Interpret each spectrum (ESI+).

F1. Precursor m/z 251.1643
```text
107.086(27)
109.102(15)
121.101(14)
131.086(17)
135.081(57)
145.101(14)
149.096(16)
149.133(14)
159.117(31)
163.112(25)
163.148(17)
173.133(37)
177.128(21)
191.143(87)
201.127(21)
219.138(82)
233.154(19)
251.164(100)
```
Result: C15H23O3+; most likely C15H22O3 as [M+H]+. No structure assigned. Confidence 0.97. Eluted at 563 s.
Peak formulas, by exact mass: m/z 251.164 C15H23O3+ precursor; m/z 233.154 C15H21O2+ loss of H2O; m/z 219.138 C14H19O2+ loss of CH4O; m/z 201.127 C14H17O+ loss of CH6O2; m/z 191.143 C13H19O+ loss of C2H4O2; m/z 177.128 C12H17O+ loss of C3H6O2; m/z 173.133 C13H17+ loss of C2H6O3; m/z 163.148 C12H19+ loss of C3H4O3; m/z 163.112 C11H15O+ loss of C4H8O2; m/z 159.117 C12H15+ loss of C3H8O3; m/z 149.133 C11H17+; m/z 149.096 C10H13O+; m/z 145.101 C11H13+; m/z 135.081 C9H11O+; m/z 131.086 C10H11+; m/z 121.101 C9H13+; m/z 109.102 C8H13+; m/z 107.086 C8H11+

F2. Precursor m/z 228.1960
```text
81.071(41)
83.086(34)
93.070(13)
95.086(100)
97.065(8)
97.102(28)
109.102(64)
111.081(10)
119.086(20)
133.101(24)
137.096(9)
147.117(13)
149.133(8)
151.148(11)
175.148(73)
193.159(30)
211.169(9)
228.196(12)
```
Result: Composition C13H26NO2+; not identified further. Likely class: Fatty Acyls. Confidence 1.00. Eluted at 563 s.
Peak formulas, by exact mass: m/z 228.196 C13H26NO2+ precursor; m/z 211.169 C13H23O2+ loss of NH3; m/z 193.159 C13H21O+ loss of H2O + NH3; m/z 175.148 C13H19+ loss of 2 H2O + NH3; m/z 151.148 C11H19+ loss of C2H7NO2; m/z 149.133 C11H17+ loss of C2H9NO2; m/z 147.117 C11H15+ loss of C2H11NO2; m/z 133.101 C10H13+ loss of C3H13NO2; m/z 119.086 C9H11+; m/z 111.081 C7H11O+; m/z 109.102 C8H13+; m/z 97.102 C7H13+; m/z 97.065 C6H9O+; m/z 95.086 C7H11+; m/z 93.070 C7H9+; m/z 83.086 C6H11+; m/z 81.071 C6H9+

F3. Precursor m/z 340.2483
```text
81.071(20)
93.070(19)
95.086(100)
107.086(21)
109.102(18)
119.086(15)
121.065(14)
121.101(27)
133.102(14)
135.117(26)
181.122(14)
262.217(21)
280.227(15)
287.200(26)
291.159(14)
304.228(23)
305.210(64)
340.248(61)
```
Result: Composition C19H34NO4+; not identified further. Confidence 1.00. Eluted at 563 s.
Peak formulas, by exact mass: m/z 340.248 C19H34NO4+ precursor; m/z 304.228 C19H30NO2+ loss of 2 H2O; m/z 262.217 C17H28NO+ loss of C2H6O3; m/z 181.122 C11H17O2+; m/z 135.117 C10H15+; m/z 133.102 C10H13+; m/z 121.101 C9H13+; m/z 121.065 C8H9O+; m/z 119.086 C9H11+; m/z 109.102 C8H13+; m/z 107.086 C8H11+; m/z 95.086 C7H11+; m/z 93.070 C7H9+; m/z 81.071 C6H9+

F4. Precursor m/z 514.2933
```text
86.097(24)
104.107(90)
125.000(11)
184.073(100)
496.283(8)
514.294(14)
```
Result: Fragments are those of a lysophosphatidylcholine. Mass fits LPC 18:5, C26H44NO7P, as [M+H]+. Eluted at 564 s.
Peak formulas, by exact mass: m/z 514.294 C26H45NO7P+ precursor; m/z 496.283 C26H43NO6P+ loss of H2O; m/z 184.073 C5H15NO4P+; m/z 125.000 C2H6O4P+; m/z 104.107 C5H14NO+; m/z 86.097 C5H12N+

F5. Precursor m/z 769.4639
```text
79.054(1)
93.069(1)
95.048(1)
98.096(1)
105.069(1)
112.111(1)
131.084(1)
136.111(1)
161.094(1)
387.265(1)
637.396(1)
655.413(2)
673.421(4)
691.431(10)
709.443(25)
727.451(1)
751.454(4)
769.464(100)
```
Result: Not annotated. Eluted at 565 s.

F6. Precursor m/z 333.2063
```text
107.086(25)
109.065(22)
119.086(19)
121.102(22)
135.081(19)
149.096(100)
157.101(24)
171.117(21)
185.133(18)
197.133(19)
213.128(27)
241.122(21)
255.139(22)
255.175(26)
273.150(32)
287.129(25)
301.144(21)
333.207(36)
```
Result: Composition C20H29O4+; not identified further. Confidence 1.00. Eluted at 569 s.
Peak formulas, by exact mass: m/z 333.207 C20H29O4+ precursor; m/z 273.150 C17H21O3+ loss of C3H8O; m/z 255.175 C18H23O+ loss of C2H6O3; m/z 255.139 C17H19O2+ loss of C3H10O2; m/z 213.128 C15H17O+; m/z 197.133 C15H17+; m/z 185.133 C14H17+; m/z 171.117 C13H15+; m/z 157.101 C12H13+; m/z 149.096 C10H13O+; m/z 135.081 C9H11O+; m/z 121.102 C9H13+; m/z 119.086 C9H11+; m/z 109.065 C7H9O+; m/z 107.086 C8H11+

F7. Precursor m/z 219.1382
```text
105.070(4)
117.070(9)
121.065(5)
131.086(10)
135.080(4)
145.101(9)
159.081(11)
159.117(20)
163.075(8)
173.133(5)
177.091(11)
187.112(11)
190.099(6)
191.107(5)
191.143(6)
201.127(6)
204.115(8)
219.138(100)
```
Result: Composition C14H19O2+; not identified further. Confidence 1.00. Eluted at 569 s.
Peak formulas, by exact mass: m/z 219.138 C14H19O2+ precursor; m/z 204.115 C13H16O2+•; m/z 201.127 C14H17O+ loss of H2O; m/z 191.143 C13H19O+ loss of CO; m/z 191.107 C12H15O2+ loss of C2H4; m/z 187.112 C13H15O+ loss of CH4O; m/z 177.091 C11H13O2+ loss of C3H6; m/z 173.133 C13H17+ loss of CH2O2; m/z 163.075 C10H11O2+ loss of C4H8; m/z 159.117 C12H15+ loss of C2H4O2; m/z 159.081 C11H11O+ loss of C3H8O; m/z 145.101 C11H13+ loss of C3H6O2; m/z 135.080 C9H11O+ loss of C5H8O; m/z 131.086 C10H11+ loss of C4H8O2; m/z 121.065 C8H9O+ loss of C6H10O; m/z 117.070 C9H9+; m/z 105.070 C8H9+

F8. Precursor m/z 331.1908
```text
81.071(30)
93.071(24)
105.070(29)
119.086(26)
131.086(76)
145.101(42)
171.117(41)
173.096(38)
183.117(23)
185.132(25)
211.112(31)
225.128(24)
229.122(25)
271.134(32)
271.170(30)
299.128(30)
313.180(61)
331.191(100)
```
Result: Composition C20H27O4+; not identified further. Confidence 1.00. Eluted at 569 s.
Peak formulas, by exact mass: m/z 331.191 C20H27O4+ precursor; m/z 313.180 C20H25O3+ loss of H2O; m/z 271.170 C18H23O2+ loss of C2H4O2; m/z 271.134 C17H19O3+ loss of C3H8O; m/z 225.128 C16H17O+; m/z 211.112 C15H15O+; m/z 185.132 C14H17+; m/z 183.117 C14H15+; m/z 173.096 C12H13O+; m/z 171.117 C13H15+; m/z 145.101 C11H13+; m/z 131.086 C10H11+; m/z 119.086 C9H11+; m/z 105.070 C8H9+; m/z 93.071 C7H9+; m/z 81.071 C6H9+

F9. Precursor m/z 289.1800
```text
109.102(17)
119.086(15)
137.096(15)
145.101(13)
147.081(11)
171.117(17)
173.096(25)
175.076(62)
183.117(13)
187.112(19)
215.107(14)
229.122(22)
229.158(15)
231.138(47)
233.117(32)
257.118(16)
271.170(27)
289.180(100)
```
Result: Composition C18H25O3+; not identified further. Likely class: Prenol lipids. Confidence 1.00. Eluted at 570 s.
Peak formulas, by exact mass: m/z 289.180 C18H25O3+ precursor; m/z 271.170 C18H23O2+ loss of H2O; m/z 233.117 C14H17O3+ loss of C4H8; m/z 231.138 C15H19O2+ loss of C3H6O; m/z 229.122 C15H17O2+ loss of C3H8O; m/z 215.107 C14H15O2+ loss of C4H10O; m/z 187.112 C13H15O+; m/z 183.117 C14H15+; m/z 175.076 C11H11O2+; m/z 173.096 C12H13O+; m/z 171.117 C13H15+; m/z 147.081 C10H11O+; m/z 145.101 C11H13+; m/z 137.096 C9H13O+; m/z 119.086 C9H11+; m/z 109.102 C8H13+
Chance of each structure for C18H24O3 [M+H]+: CC(=O)C=CC=C(C)C=CC1=C(C)C(=O)C(O)CC1(C)C (0.12); not listed (0.88)

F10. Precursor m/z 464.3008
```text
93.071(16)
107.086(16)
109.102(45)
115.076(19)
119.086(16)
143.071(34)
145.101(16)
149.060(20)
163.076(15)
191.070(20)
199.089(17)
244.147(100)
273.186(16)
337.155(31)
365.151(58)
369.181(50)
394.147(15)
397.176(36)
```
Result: Composition C26H42NO6+; not identified further. Confidence 0.99. Eluted at 572 s.
Peak formulas, by exact mass: m/z 273.186 C18H25O2+; m/z 244.147 C16H20O2+•; m/z 191.070 C11H11O3+; m/z 163.076 C10H11O2+; m/z 149.060 C9H9O2+; m/z 145.101 C11H13+; m/z 143.071 C7H11O3+; m/z 119.086 C9H11+; m/z 115.076 C6H11O2+; m/z 109.102 C8H13+; m/z 107.086 C8H11+; m/z 93.071 C7H9+

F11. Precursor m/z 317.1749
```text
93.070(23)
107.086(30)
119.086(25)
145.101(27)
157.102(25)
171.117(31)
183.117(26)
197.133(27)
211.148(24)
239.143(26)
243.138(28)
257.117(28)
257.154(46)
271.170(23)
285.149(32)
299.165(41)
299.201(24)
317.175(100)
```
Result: Composition C19H25O4+; not identified further. Confidence 0.99. Eluted at 572 s.
Peak formulas, by exact mass: m/z 317.175 C19H25O4+ precursor; m/z 299.165 C19H23O3+ loss of H2O; m/z 285.149 C18H21O3+ loss of CH4O; m/z 271.170 C18H23O2+ loss of CH2O2; m/z 257.154 C17H21O2+ loss of C2H4O2; m/z 243.138 C16H19O2+ loss of C3H6O2; m/z 239.143 C17H19O+ loss of C2H6O3; m/z 211.148 C16H19+; m/z 197.133 C15H17+; m/z 183.117 C14H15+; m/z 171.117 C13H15+; m/z 157.102 C12H13+; m/z 145.101 C11H13+; m/z 119.086 C9H11+; m/z 107.086 C8H11+; m/z 93.070 C7H9+

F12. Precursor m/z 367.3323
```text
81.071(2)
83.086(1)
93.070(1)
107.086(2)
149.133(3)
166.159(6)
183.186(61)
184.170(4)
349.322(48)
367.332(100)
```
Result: Composition C22H43N2O2+; not identified further. Confidence 0.98. Eluted at 572 s.
Peak formulas, by exact mass: m/z 367.332 C22H43N2O2+ precursor; m/z 349.322 C22H41N2O+ loss of H2O; m/z 184.170 C11H22NO+; m/z 183.186 C11H23N2+; m/z 166.159 C11H20N+; m/z 149.133 C11H17+

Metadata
Source given for the study: environmental samples
Mass spectrometer: Q Exactive
Sample: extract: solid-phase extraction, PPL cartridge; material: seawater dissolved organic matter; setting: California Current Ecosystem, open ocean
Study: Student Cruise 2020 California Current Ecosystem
Keywords: DOM, Ocean, CCE
